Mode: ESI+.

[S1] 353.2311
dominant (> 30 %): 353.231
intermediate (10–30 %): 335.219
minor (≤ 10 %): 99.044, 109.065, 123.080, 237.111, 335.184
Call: C18H34NaO5+; most likely C18H34O5 as [M+Na]+. No structure assigned. Estimated probability 0.99. Retention time: 195 s.
Annotated peaks: m/z 353.231 C18H34NaO5+ precursor | m/z 335.219 C18H32NaO4+ (loss of H2O) | m/z 237.111 C11H18NaO4+ | m/z 109.065 C7H9O+ | m/z 99.044 C5H7O2+

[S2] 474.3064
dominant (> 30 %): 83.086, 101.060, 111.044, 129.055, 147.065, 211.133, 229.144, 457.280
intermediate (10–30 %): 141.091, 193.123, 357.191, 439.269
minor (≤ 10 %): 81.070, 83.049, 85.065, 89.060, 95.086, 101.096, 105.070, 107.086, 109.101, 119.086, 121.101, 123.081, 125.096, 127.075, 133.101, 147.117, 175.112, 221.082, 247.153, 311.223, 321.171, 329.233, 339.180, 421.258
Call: C24H44NO8+; most likely C24H40O8 as [M+NH4]+. No structure assigned. Estimated probability 0.95. Retention time: 368 s.
Structure candidates for C24H40O8 [M+NH4]+, most likely first: 21% O=C1CCCCC(=O)OCCCCCCOC(=O)CCCCC(=O)OCCCCCCO1 (in silico) | 79% not listed
Annotated peaks: m/z 457.280 C24H41O8+ (loss of NH3) | m/z 439.269 C24H39O7+ (loss of H2O + NH3) | m/z 357.191 C18H29O7+ | m/z 329.233 C18H33O5+ | m/z 229.144 C12H21O4+ | m/z 211.133 C12H19O3+ | m/z 193.123 C12H17O2+ | m/z 175.112 C12H15O+ | m/z 147.117 C11H15+ | m/z 147.065 C6H11O4+ | m/z 141.091 C8H13O2+ | m/z 129.055 C6H9O3+ | m/z 127.075 C7H11O2+ | m/z 111.044 C6H7O2+ | m/z 101.096 C6H13O+ | m/z 101.060 C5H9O2+ | m/z 83.086 C6H11+ | m/z 83.049 C5H7O+ | m/z 81.070 C6H9+

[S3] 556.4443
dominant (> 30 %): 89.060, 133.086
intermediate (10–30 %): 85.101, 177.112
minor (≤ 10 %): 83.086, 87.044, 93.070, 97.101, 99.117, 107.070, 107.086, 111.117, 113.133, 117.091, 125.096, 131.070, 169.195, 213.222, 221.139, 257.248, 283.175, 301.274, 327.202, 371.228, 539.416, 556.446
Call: Composition C28H62NO9+; not identified further. Likely class: Organooxygen compounds. Estimated probability 1.00. Retention time: 366 s.
Annotated peaks: m/z 556.446 C28H62NO9+ precursor | m/z 539.416 C28H59O9+ (loss of NH3) | m/z 257.248 C16H33O2+ | m/z 177.112 C8H17O4+ | m/z 133.086 C6H13O3+ | m/z 117.091 C6H13O2+ | m/z 97.101 C7H13+ | m/z 89.060 C4H9O2+ | m/z 87.044 C4H7O2+ | m/z 85.101 C6H13+

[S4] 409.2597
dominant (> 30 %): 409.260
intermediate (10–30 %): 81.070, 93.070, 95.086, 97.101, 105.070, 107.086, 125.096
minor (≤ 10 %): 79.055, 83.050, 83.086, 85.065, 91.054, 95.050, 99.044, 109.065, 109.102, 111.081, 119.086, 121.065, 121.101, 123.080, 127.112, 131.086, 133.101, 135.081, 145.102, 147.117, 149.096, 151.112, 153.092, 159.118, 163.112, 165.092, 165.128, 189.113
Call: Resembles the [M+H]+ spectrum of 5-[5-(acetyloxymethyl)-1,2,4a-trimethyl-7-oxo-3,4,8,8a-tetrahydro-2H-naphthalen-1-yl]-3-methylpentanoic acid (CC(=O)OCC1=CC(=O)CC2C1(C)CCC(C)C2(C)CCC(C)CC(=O)O, m/z 379.2479); the precursor differs by +CH2O. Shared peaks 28, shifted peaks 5. So [M+H]+ of C23H36O6. The scaffold is a hypothesis. Retention time: 287 s.
Annotated peaks: m/z 409.260 C23H37O6+ precursor | m/z 165.128 C11H17O+ | m/z 165.092 C10H13O2+ | m/z 163.112 C11H15O+ | m/z 159.118 C12H15+ | m/z 153.092 C9H13O2+ | m/z 151.112 C10H15O+ | m/z 149.096 C10H13O+ | m/z 147.117 C11H15+ | m/z 145.102 C11H13+ | m/z 133.101 C10H13+ | m/z 131.086 C10H11+ | m/z 127.112 C8H15O+ | m/z 121.101 C9H13+ | m/z 121.065 C8H9O+ | m/z 119.086 C9H11+ | m/z 111.081 C7H11O+ | m/z 109.102 C8H13+ | m/z 109.065 C7H9O+ | m/z 107.086 C8H11+ | m/z 105.070 C8H9+ | m/z 99.044 C5H7O2+ | m/z 97.101 C7H13+ | m/z 95.086 C7H11+ | m/z 95.050 C6H7O+ | m/z 93.070 C7H9+ | m/z 91.054 C7H7+ | m/z 85.065 C5H9O+ | m/z 83.086 C6H11+ | m/z 81.070 C6H9+ | m/z 79.055 C6H7+

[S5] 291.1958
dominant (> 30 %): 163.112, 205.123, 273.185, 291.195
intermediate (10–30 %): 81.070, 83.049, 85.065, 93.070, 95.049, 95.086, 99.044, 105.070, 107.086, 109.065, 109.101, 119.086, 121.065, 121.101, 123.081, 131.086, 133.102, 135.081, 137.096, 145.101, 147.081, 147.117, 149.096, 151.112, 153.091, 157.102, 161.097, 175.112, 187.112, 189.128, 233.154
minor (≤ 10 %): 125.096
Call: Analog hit: 1,7,7-Trimethyl-1,2,3,3a,5a,6,7,8-Octahydrocyclopenta[c]pentalene-4-Carboxylic Acid | CC1CCC2C(C(=O)O)=CC3CC(C)(C)CC132 | [M+H]+ | delta +56.0262 | +C3H4O. (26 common, 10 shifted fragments) Formula C18H26O3, [M+H]+. The link is tentative. Retention time: 244 s.
Annotated peaks: m/z 291.195 C18H27O3+ precursor | m/z 273.185 C18H25O2+ (loss of H2O) | m/z 233.154 C15H21O2+ (loss of C3H6O) | m/z 205.123 C13H17O2+ (loss of C5H10O) | m/z 189.128 C13H17O+ | m/z 187.112 C13H15O+ | m/z 175.112 C12H15O+ | m/z 163.112 C11H15O+ | m/z 161.097 C11H13O+ | m/z 157.102 C12H13+ | m/z 153.091 C9H13O2+ | m/z 151.112 C10H15O+ | m/z 149.096 C10H13O+ | m/z 147.117 C11H15+ | m/z 147.081 C10H11O+ | m/z 145.101 C11H13+ | m/z 137.096 C9H13O+ | m/z 133.102 C10H13+ | m/z 131.086 C10H11+ | m/z 121.101 C9H13+ | m/z 121.065 C8H9O+ | m/z 119.086 C9H11+ | m/z 109.101 C8H13+ | m/z 107.086 C8H11+ | m/z 105.070 C8H9+ | m/z 99.044 C5H7O2+ | m/z 95.086 C7H11+ | m/z 93.070 C7H9+ | m/z 81.070 C6H9+

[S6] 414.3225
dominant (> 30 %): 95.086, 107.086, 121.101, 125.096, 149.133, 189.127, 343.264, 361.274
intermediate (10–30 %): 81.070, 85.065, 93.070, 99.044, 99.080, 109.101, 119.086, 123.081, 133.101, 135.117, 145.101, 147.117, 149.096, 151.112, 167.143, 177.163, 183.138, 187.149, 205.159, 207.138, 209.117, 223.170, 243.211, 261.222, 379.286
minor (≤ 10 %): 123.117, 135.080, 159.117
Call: Best formula C23H43NO5 as [M+H]+; not identified further. Retention time: 327 s.
Annotated peaks: m/z 379.286 C23H39O4+ (loss of H2O + NH3) | m/z 361.274 C23H37O3+ (loss of 2 H2O + NH3) | m/z 343.264 C23H35O2+ (loss of H9NO3) | m/z 223.170 C14H23O2+ | m/z 209.117 C12H17O3+ | m/z 207.138 C13H19O2+ | m/z 205.159 C14H21O+ | m/z 189.127 C13H17O+ | m/z 187.149 C14H19+ | m/z 183.138 C11H19O2+ | m/z 177.163 C13H21+ | m/z 167.143 C11H19O+ | m/z 159.117 C12H15+ | m/z 151.112 C10H15O+ | m/z 149.133 C11H17+ | m/z 149.096 C10H13O+ | m/z 147.117 C11H15+ | m/z 145.101 C11H13+ | m/z 135.117 C10H15+ | m/z 133.101 C10H13+ | m/z 123.117 C9H15+ | m/z 121.101 C9H13+ | m/z 119.086 C9H11+ | m/z 109.101 C8H13+ | m/z 107.086 C8H11+ | m/z 99.080 C6H11O+ | m/z 99.044 C5H7O2+ | m/z 95.086 C7H11+ | m/z 93.070 C7H9+ | m/z 85.065 C5H9O+ | m/z 81.070 C6H9+

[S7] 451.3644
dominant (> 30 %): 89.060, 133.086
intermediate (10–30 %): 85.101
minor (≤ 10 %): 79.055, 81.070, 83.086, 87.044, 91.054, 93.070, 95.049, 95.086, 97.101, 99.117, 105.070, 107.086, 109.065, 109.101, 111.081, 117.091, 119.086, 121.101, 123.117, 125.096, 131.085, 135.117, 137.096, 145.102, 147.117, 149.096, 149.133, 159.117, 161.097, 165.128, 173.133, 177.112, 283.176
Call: C24H51O7+; most likely C24H50O7 as [M+H]+. No structure assigned. Likely class: Organooxygen compounds. Estimated probability 0.93. Retention time: 364 s.
Structure candidates for C24H50O7 [M+H]+, most likely first: 30% Hexaethylene glycol monododecyl ether, CCCCCCCCCCCCOCCOCCOCCOCCOCCOCCO | 70% not listed
Annotated peaks: m/z 109.101 C8H13+ | m/z 107.086 C8H11+ | m/z 105.070 C8H9+ | m/z 95.086 C7H11+ | m/z 85.101 C6H13+ | m/z 83.086 C6H11+ | m/z 81.070 C6H9+

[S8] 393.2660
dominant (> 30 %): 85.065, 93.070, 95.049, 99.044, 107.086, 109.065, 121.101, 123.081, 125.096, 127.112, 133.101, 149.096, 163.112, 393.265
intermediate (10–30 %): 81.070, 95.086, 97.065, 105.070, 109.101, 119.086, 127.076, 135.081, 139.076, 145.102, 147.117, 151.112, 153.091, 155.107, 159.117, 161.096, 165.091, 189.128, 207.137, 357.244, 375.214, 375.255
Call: Best ion formula, uncertain: C23H37O5+. Estimated probability 0.79. Retention time: 240 s.
Annotated peaks: m/z 393.265 C23H37O5+ precursor | m/z 375.255 C23H35O4+ (loss of H2O) | m/z 357.244 C23H33O3+ (loss of 2 H2O) | m/z 207.137 C13H19O2+ | m/z 189.128 C13H17O+ | m/z 165.091 C10H13O2+ | m/z 163.112 C11H15O+ | m/z 161.096 C11H13O+ | m/z 159.117 C12H15+ | m/z 155.107 C9H15O2+ | m/z 153.091 C9H13O2+ | m/z 151.112 C10H15O+ | m/z 149.096 C10H13O+ | m/z 147.117 C11H15+ | m/z 145.102 C11H13+ | m/z 139.076 C8H11O2+ | m/z 133.101 C10H13+ | m/z 127.112 C8H15O+ | m/z 127.076 C7H11O2+ | m/z 121.101 C9H13+ | m/z 119.086 C9H11+ | m/z 109.101 C8H13+ | m/z 109.065 C7H9O+ | m/z 107.086 C8H11+ | m/z 105.070 C8H9+ | m/z 99.044 C5H7O2+ | m/z 97.065 C6H9O+ | m/z 95.086 C7H11+ | m/z 95.049 C6H7O+ | m/z 93.070 C7H9+ | m/z 85.065 C5H9O+ | m/z 81.070 C6H9+

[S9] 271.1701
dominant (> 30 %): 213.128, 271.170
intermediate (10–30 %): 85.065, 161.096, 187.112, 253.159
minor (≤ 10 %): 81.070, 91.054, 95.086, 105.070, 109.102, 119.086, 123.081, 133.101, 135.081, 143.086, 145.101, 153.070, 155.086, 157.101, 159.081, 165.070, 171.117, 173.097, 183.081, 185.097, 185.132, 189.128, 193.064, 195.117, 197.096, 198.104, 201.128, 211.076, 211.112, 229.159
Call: Composition C18H23O2+; not identified further. Estimated probability 0.95. Retention time: 252 s.
Annotated peaks: m/z 271.170 C18H23O2+ precursor | m/z 253.159 C18H21O+ (loss of H2O) | m/z 229.159 C16H21O+ (loss of C2H2O) | m/z 213.128 C15H17O+ (loss of C3H6O) | m/z 201.128 C14H17O+ (loss of C4H6O) | m/z 189.128 C13H17O+ (loss of C5H6O) | m/z 187.112 C13H15O+ (loss of C5H8O) | m/z 185.097 C13H13O+ (loss of C5H10O) | m/z 183.081 C13H11O+ (loss of C5H12O) | m/z 173.097 C12H13O+ (loss of C6H10O) | m/z 161.096 C11H13O+ | m/z 85.065 C5H9O+ | m/z 81.070 C6H9+

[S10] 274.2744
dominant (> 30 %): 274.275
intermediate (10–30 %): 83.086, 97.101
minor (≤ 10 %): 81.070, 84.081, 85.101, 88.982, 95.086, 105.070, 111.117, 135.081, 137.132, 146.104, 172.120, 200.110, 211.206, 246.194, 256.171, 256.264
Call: Composition C16H36NO2+; not identified further. Estimated probability 1.00. Retention time: 279 s.
Annotated peaks: m/z 274.275 C16H36NO2+ precursor | m/z 256.264 C16H34NO+ (loss of H2O) | m/z 211.206 C14H27O+ (loss of C2H9NO) | m/z 137.132 C10H17+ | m/z 111.117 C8H15+ | m/z 97.101 C7H13+ | m/z 95.086 C7H11+ | m/z 85.101 C6H13+ | m/z 84.081 C5H10N+ | m/z 83.086 C6H11+ | m/z 81.070 C6H9+

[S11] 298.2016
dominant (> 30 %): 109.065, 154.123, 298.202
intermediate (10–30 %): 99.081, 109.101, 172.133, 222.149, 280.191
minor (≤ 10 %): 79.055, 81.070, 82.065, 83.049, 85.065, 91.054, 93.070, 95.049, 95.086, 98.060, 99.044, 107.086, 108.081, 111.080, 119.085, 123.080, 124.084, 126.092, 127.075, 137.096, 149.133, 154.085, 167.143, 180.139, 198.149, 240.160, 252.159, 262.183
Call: Composition C16H28NO4+; not identified further. Estimated probability 1.00. Retention time: 226 s.
Annotated peaks: m/z 298.202 C16H28NO4+ precursor | m/z 280.191 C16H26NO3+ (loss of H2O) | m/z 252.159 C14H22NO3+ (loss of C2H6O) | m/z 240.160 C13H22NO3+ (loss of C3H6O) | m/z 222.149 C13H20NO2+ (loss of C3H8O2) | m/z 198.149 C11H20NO2+ | m/z 180.139 C11H18NO+ | m/z 172.133 C9H18NO2+ | m/z 167.143 C11H19O+ | m/z 154.123 C9H16NO+ | m/z 149.133 C11H17+ | m/z 137.096 C9H13O+ | m/z 127.075 C7H11O2+ | m/z 126.092 C7H12NO+ | m/z 119.085 C9H11+ | m/z 111.080 C7H11O+ | m/z 109.101 C8H13+ | m/z 109.065 C7H9O+ | m/z 108.081 C7H10N+ | m/z 107.086 C8H11+ | m/z 99.081 C6H11O+ | m/z 99.044 C5H7O2+ | m/z 98.060 C5H8NO+ | m/z 95.086 C7H11+ | m/z 95.049 C6H7O+ | m/z 93.070 C7H9+ | m/z 91.054 C7H7+ | m/z 85.065 C5H9O+ | m/z 83.049 C5H7O+ | m/z 82.065 C5H8N+ | m/z 81.070 C6H9+ | m/z 79.055 C6H7+

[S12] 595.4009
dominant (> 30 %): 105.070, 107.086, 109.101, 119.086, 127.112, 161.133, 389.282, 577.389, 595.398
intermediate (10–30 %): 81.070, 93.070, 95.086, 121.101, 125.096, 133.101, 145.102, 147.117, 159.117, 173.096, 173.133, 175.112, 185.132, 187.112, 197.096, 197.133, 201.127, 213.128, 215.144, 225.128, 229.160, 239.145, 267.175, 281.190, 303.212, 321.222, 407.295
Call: Best ion formula, uncertain: C37H55O6+. Another ion of the same compound would help confirm this. Estimated probability 0.83. Retention time: 378 s.
Annotated peaks: m/z 595.398 C37H55O6+ precursor | m/z 577.389 C37H53O5+ (loss of H2O) | m/z 407.295 C28H39O2+ | m/z 321.222 C23H29O+ | m/z 303.212 C23H27+ | m/z 281.190 C20H25O+ | m/z 267.175 C19H23O+ | m/z 229.160 C16H21O+ | m/z 225.128 C16H17O+ | m/z 215.144 C15H19O+ | m/z 213.128 C15H17O+ | m/z 201.127 C14H17O+ | m/z 197.133 C15H17+ | m/z 197.096 C14H13O+ | m/z 187.112 C13H15O+ | m/z 185.132 C14H17+ | m/z 175.112 C12H15O+ | m/z 173.133 C13H17+ | m/z 173.096 C12H13O+ | m/z 161.133 C12H17+ | m/z 159.117 C12H15+ | m/z 147.117 C11H15+ | m/z 145.102 C11H13+ | m/z 133.101 C10H13+ | m/z 127.112 C8H15O+ | m/z 121.101 C9H13+ | m/z 119.086 C9H11+ | m/z 109.101 C8H13+ | m/z 107.086 C8H11+ | m/z 105.070 C8H9+ | m/z 95.086 C7H11+ | m/z 93.070 C7H9+ | m/z 81.070 C6H9+

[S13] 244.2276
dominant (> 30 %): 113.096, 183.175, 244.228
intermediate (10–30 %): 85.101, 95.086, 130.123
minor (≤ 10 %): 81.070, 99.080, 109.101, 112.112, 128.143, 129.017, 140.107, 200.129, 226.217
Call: C14H30NO2+; most likely C14H29NO2 as [M+H]+. No structure assigned. Estimated probability 0.88. Retention time: 236 s.
Structure candidates for C14H29NO2 [M+H]+, most likely first: 12% CCCCCCC(=O)CCCCCNCCO (in silico) | 88% not listed
Annotated peaks: m/z 244.228 C14H30NO2+ precursor | m/z 226.217 C14H28NO+ (loss of H2O) | m/z 183.175 C12H23O+ (loss of C2H7NO) | m/z 130.123 C7H16NO+ | m/z 128.143 C8H18N+ | m/z 113.096 C7H13O+ | m/z 95.086 C7H11+ | m/z 85.101 C6H13+ | m/z 81.070 C6H9+

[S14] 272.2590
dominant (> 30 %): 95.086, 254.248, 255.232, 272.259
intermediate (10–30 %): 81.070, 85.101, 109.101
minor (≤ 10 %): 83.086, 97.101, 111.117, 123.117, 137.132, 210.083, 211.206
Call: Formula C16H33NO2, ion [M+H]+. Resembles Myristoyl Ethanolamide (CCCCCCCCCCCCCC(=O)NCCO) but not peak for peak; possibly an isomer. The spectrum does not place double bonds or branches. (Organonitrogen compounds). Retention time: 361 s.
Annotated peaks: m/z 272.259 C16H34NO2+ precursor | m/z 255.232 C16H31O2+ (loss of NH3) | m/z 254.248 C16H32NO+ (loss of H2O) | m/z 211.206 C14H27O+ (loss of C2H7NO) | m/z 123.117 C9H15+ | m/z 111.117 C8H15+ | m/z 109.101 C8H13+ | m/z 97.101 C7H13+ | m/z 95.086 C7H11+ | m/z 85.101 C6H13+ | m/z 83.086 C6H11+ | m/z 81.070 C6H9+

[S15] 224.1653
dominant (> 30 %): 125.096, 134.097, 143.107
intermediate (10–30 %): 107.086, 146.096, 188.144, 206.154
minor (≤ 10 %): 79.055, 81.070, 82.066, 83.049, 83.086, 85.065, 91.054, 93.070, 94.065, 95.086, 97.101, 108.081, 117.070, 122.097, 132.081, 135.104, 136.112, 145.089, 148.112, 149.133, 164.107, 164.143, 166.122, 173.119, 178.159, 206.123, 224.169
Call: Composition C13H22NO2+; not identified further. Estimated probability 1.00. Retention time: 244 s.
Annotated peaks: m/z 206.154 C13H20NO+ (loss of H2O) | m/z 188.144 C13H18N+ (loss of 2 H2O) | m/z 146.096 C10H12N+ (loss of C3H10O2) | m/z 143.107 C8H15O2+ (loss of C5H7N) | m/z 134.097 C9H12N+ (loss of C4H10O2) | m/z 122.097 C8H12N+ | m/z 108.081 C7H10N+ | m/z 107.086 C8H11+ | m/z 97.101 C7H13+ | m/z 93.070 C7H9+ | m/z 85.065 C5H9O+

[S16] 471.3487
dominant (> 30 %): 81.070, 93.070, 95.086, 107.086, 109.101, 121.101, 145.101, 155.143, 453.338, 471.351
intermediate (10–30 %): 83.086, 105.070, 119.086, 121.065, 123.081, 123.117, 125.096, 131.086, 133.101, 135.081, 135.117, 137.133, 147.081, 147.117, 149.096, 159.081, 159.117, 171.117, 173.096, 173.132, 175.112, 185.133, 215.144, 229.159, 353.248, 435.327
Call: Formula C30H46O4, ion [M+H]+. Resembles 11-Keto-beta-boswellic acid (CC1CCC2(C)CCC3(C)C(=CC(=O)C4C5(C)CCC(O)C(C)(C(=O)O)C5CCC43C)C2C1C) but not peak for peak; possibly an isomer. The isomer Enoxolone (CC1(C(=O)O)CCC2(C)CCC3(C)C(=C2C1)CC(=O)C1C2(C)CCC(O)C(C)(C)C2CCC13C) fits about as well. Class: Lipids and lipid-like molecules / Prenol lipids. Retention time: 332 s.
Annotated peaks: m/z 471.351 C30H47O4+ precursor | m/z 453.338 C30H45O3+ (loss of H2O) | m/z 435.327 C30H43O2+ (loss of 2 H2O) | m/z 173.132 C13H17+ | m/z 171.117 C13H15+ | m/z 159.117 C12H15+ | m/z 149.096 C10H13O+ | m/z 147.117 C11H15+ | m/z 145.101 C11H13+ | m/z 137.133 C10H17+ | m/z 135.117 C10H15+ | m/z 133.101 C10H13+ | m/z 131.086 C10H11+ | m/z 123.117 C9H15+ | m/z 121.101 C9H13+ | m/z 119.086 C9H11+ | m/z 109.101 C8H13+ | m/z 107.086 C8H11+ | m/z 105.070 C8H9+ | m/z 95.086 C7H11+ | m/z 93.070 C7H9+ | m/z 83.086 C6H11+ | m/z 81.070 C6H9+

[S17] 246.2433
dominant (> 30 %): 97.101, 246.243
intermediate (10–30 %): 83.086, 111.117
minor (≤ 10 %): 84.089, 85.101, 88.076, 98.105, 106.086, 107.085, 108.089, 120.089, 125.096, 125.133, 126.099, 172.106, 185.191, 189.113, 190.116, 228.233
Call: Composition C14H32NO2+; not identified further. Estimated probability 1.00. Retention time: 250 s.
Annotated peaks: m/z 246.243 C14H32NO2+ precursor | m/z 228.233 C14H30NO+ (loss of H2O) | m/z 185.191 C12H25O+ (loss of C2H7NO) | m/z 125.133 C9H17+ | m/z 111.117 C8H15+ | m/z 97.101 C7H13+ | m/z 88.076 C4H10NO+ | m/z 85.101 C6H13+ | m/z 83.086 C6H11+

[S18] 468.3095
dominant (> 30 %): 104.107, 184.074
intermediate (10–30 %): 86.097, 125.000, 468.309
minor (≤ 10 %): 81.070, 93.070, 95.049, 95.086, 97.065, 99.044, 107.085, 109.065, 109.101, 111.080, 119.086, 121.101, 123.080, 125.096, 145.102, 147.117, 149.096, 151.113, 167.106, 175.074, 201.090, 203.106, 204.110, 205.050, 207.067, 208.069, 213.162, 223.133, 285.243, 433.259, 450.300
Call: Level 3: LPC 14:0 | C22H46NO7P | [M+H]+. Retention time: 315 s.
Annotated peaks: m/z 468.309 C22H47NO7P+ precursor | m/z 450.300 C22H45NO6P+ (loss of H2O) | m/z 285.243 C17H33O3+ | m/z 184.074 C5H15NO4P+ | m/z 125.000 C2H6O4P+ | m/z 104.107 C5H14NO+ | m/z 86.097 C5H12N+

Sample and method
Organism listed for the study: Homo sapiens
MS platform: Q Exactive
Sample: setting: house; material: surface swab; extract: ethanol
Project: Homechem LCMS data
Repository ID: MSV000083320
